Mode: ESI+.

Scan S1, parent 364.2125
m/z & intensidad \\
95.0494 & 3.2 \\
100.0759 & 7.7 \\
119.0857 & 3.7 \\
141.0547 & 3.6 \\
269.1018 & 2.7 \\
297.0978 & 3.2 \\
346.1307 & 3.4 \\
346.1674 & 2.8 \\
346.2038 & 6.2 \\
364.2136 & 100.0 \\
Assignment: Composition C20H30NO5+; not identified further. RT = 4.3 min.
Fragment ions: 95.0494 C6H7O+; 100.0759 C5H10NO+; 119.0857 C9H11+; 141.0547 C7H9O3+; 364.2136 C20H30NO5+ (precursor)

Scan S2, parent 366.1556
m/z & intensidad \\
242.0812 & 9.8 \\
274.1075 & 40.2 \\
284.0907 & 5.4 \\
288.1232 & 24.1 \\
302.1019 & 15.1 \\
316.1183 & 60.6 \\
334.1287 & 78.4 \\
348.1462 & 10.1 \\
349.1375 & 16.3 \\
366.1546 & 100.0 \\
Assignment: Composition C18H24NO7+; not identified further. RT = 4.2 min.
Fragment ions: 274.1075 C15H16NO4+; 288.1232 C16H18NO4+; 302.1019 C16H16NO5+; 316.1183 C17H18NO5+; 334.1287 C17H20NO6+; 366.1546 C18H24NO7+ (precursor)

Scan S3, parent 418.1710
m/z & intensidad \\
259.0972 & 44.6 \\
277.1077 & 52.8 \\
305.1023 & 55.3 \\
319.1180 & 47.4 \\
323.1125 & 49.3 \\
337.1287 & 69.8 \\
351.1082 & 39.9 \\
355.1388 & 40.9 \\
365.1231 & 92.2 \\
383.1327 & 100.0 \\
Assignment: C18H28NO10+; most likely C18H24O10 as [M+NH4]+. No structure assigned. RT = 4.4 min.
Fragment ions: 259.0972 C15H15O4+; 277.1077 C15H17O5+; 305.1023 C16H17O6+; 319.1180 C17H19O6+; 323.1125 C16H19O7+; 337.1287 C17H21O7+; 351.1082 C17H19O8+; 355.1388 C17H23O8+; 365.1231 C18H21O8+; 383.1327 C18H23O9+

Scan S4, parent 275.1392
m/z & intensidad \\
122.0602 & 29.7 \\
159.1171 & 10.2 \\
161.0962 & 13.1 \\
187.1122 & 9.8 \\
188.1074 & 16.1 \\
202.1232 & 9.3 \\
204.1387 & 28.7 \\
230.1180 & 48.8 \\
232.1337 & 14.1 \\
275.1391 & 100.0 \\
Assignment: Composition C15H19N2O3+; not identified further. RT = 4.3 min.
Fragment ions: 122.0602 C7H8NO+; 159.1171 C12H15+; 161.0962 C11H13O+; 187.1122 C13H15O+; 188.1074 C12H14NO+; 202.1232 C13H16NO+; 204.1387 C13H18NO+; 230.1180 C14H16NO2+; 232.1337 C14H18NO2+; 275.1391 C15H19N2O3+ (precursor)

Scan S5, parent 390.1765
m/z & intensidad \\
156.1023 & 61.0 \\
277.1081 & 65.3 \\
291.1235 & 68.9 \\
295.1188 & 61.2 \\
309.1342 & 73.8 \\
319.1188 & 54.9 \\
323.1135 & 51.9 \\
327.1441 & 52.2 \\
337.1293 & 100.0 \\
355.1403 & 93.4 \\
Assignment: Composition C17H28NO9+; not identified further. RT = 4.3 min.
Fragment ions: 156.1023 C8H14NO2+; 277.1081 C15H17O5+; 291.1235 C16H19O5+; 295.1188 C15H19O6+; 309.1342 C16H21O6+; 319.1188 C17H19O6+; 323.1135 C16H19O7+; 327.1441 C16H23O7+; 337.1293 C17H21O7+; 355.1403 C17H23O8+

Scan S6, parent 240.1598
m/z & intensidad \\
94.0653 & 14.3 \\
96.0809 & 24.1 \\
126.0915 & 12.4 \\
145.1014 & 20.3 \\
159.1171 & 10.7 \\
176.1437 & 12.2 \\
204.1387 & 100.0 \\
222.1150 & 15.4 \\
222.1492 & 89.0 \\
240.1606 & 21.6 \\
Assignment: Composition C13H22NO3+; not identified further. RT = 4.3 min.
Fragment ions: 94.0653 C6H8N+; 96.0809 C6H10N+; 126.0915 C7H12NO+; 145.1014 C11H13+; 159.1171 C12H15+; 176.1437 C12H18N+; 204.1387 C13H18NO+; 222.1492 C13H20NO2+; 240.1606 C13H22NO3+ (precursor)

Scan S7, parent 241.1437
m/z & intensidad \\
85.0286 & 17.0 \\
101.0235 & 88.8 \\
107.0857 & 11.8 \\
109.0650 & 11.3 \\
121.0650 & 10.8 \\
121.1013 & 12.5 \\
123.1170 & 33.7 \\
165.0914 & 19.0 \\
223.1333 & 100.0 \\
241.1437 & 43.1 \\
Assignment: C13H21O4+; most likely C13H20O4 as [M+H]+. No structure assigned. RT = 4.4 min.
Fragment ions: 85.0286 C4H5O2+; 101.0235 C4H5O3+; 107.0857 C8H11+; 109.0650 C7H9O+; 121.0650 C8H9O+; 121.1013 C9H13+; 123.1170 C9H15+; 165.0914 C10H13O2+; 223.1333 C13H19O3+; 241.1437 C13H21O4+ (precursor)

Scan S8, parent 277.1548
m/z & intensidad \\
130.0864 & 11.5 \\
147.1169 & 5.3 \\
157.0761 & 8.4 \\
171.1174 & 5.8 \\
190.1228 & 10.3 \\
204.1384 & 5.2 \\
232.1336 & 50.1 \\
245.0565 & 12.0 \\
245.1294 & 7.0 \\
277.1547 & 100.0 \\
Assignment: Composition C15H21N2O3+; not identified further. RT = 4.4 min.
Fragment ions: 130.0864 C6H12NO2+; 147.1169 C11H15+; 157.0761 C10H9N2+; 171.1174 C13H15+; 190.1228 C12H16NO+; 204.1384 C13H18NO+; 232.1336 C14H18NO2+; 245.1294 C14H17N2O2+; 277.1547 C15H21N2O3+ (precursor)

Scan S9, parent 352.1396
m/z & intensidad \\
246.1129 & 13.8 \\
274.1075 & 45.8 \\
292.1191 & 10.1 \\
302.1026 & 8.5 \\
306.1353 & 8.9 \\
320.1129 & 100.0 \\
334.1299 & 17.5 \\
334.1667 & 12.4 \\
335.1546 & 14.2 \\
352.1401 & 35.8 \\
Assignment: Composition C17H22NO7+; not identified further. RT = 4.3 min.
Fragment ions: 246.1129 C14H16NO3+; 274.1075 C15H16NO4+; 292.1191 C15H18NO5+; 302.1026 C16H16NO5+; 320.1129 C16H18NO6+; 334.1299 C17H20NO6+; 352.1401 C17H22NO7+ (precursor)

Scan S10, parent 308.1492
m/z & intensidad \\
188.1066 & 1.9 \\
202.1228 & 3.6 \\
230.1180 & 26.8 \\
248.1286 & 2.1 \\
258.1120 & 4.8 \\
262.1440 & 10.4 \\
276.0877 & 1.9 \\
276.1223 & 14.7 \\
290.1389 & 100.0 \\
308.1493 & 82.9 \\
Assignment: C16H22NO5+; most likely C16H21NO5 as [M+H]+. No structure assigned. RT = 4.4 min.
Fragment ions: 230.1180 C14H16NO2+; 258.1120 C15H16NO3+; 262.1440 C15H20NO3+; 290.1389 C16H20NO4+; 308.1493 C16H22NO5+ (precursor)

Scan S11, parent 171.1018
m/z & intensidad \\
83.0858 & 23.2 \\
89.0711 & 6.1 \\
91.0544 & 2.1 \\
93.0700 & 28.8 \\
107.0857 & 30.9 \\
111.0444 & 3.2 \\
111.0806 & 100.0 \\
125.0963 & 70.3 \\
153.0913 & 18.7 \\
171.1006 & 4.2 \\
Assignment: C9H15O3+; most likely C9H14O3 as [M+H]+. No structure assigned. RT = 4.2 min.
Fragment ions: 83.0858 C6H11+; 93.0700 C7H9+; 107.0857 C8H11+; 111.0806 C7H11O+; 125.0963 C8H13O+; 153.0913 C9H13O2+; 171.1006 C9H15O3+ (precursor)

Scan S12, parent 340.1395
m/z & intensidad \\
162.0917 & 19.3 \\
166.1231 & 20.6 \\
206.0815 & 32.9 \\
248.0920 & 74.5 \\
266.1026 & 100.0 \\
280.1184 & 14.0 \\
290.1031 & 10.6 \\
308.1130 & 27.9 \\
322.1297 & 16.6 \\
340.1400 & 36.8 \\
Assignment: Composition C16H22NO7+; not identified further. RT = 4.2 min.
Fragment ions: 162.0917 C10H12NO+; 166.1231 C10H16NO+; 206.0815 C11H12NO3+; 248.0920 C13H14NO4+; 266.1026 C13H16NO5+; 280.1184 C14H18NO5+; 290.1031 C15H16NO5+; 308.1130 C15H18NO6+; 322.1297 C16H20NO6+; 340.1400 C16H22NO7+ (precursor)

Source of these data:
Study organism: Coral reef
Study design: Exudates released by coral reef primary producers (two corals and three algal types) from Mo'orea were profiled by untargeted LC-MS/MS in incubation experiments. The design compares producer incubations with control seawater aquaria, in day and night incubations.
Material: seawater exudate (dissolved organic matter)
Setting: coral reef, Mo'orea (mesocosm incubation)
Dataset: IIN - Coral Reef Metabolites Moorea
